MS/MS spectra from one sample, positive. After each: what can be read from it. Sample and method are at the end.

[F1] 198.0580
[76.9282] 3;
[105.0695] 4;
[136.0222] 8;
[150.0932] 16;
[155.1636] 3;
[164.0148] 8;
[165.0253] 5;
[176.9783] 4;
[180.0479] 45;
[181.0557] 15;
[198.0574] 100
Main product ions: 180.0479 C9H10NOS+, 150.0932 C9H12NO+, 136.0222 C7H6NS+. Ion formula C9H12NO2S+; adduct and structure open. Eluted at 167 s.

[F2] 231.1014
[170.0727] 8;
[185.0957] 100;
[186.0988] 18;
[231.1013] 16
Ion formula C14H15O3+; adduct and structure open. Class: Naphthalenes. Eluted at 219 s.

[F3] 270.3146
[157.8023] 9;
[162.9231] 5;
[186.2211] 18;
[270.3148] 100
Ion formula C18H40N+; adduct and structure open. Class: Organonitrogen compounds. Eluted at 245 s.

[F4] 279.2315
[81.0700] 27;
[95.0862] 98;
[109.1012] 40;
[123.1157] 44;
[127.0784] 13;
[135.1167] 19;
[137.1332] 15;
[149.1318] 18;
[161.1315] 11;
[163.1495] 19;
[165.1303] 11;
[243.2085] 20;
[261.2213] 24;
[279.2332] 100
Fragment formulas: 123.1157 C9H15+, 95.0862 C7H11+. Level 3: C18H30O2 | [M+H]+ | FA 18:3 or isomer. Class: fatty acid. Eluted at 304 s.

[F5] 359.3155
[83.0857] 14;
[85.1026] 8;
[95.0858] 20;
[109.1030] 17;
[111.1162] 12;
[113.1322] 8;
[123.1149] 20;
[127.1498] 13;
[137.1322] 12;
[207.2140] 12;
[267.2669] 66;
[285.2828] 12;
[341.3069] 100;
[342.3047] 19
Level 3: related to the [M+H]+ ion of Ceratodictyol, CCCCCCCCCCC(O)C=CCCCOCC(O)CO, with +C2H4 (+28.0313 Da). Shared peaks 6, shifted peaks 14. Likely C21H42O4, observed as [M+H]+. Likely change: C2H4 more (chain two carbons longer, or two methyls). Treat the relationship as a lead only. Eluted at 334 s.

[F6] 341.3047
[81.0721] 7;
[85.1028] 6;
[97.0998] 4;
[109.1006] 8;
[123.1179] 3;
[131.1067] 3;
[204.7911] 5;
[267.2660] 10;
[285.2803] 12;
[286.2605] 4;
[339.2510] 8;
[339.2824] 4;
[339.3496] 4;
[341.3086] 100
Ion formula C21H41O3+; adduct and structure open. Eluted at 334 s.

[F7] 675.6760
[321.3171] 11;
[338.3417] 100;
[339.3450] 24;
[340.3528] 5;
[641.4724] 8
Assigned ions: 338.3417 C22H44NO+, 321.3171 C22H41O+. Ion formula C44H87N2O2+; adduct and structure open. Eluted at 356 s.

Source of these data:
Sample origin: Homo sapiens
Mass spectrometer: maXis
Preparation in this study: Blood plasma untargeted LC-MS/MS on a maXis qTOF, positive mode.
Study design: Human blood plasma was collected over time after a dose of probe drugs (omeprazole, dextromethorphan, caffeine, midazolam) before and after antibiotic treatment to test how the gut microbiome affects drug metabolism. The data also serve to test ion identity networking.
Method: LC-MS/MS positive mode maXis
Time: 120 min after dosing
Material: blood plasma
Clinical group: after antibiotics
Treatment: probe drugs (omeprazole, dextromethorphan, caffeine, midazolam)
Dataset: INN - Drug Metabolism Blood
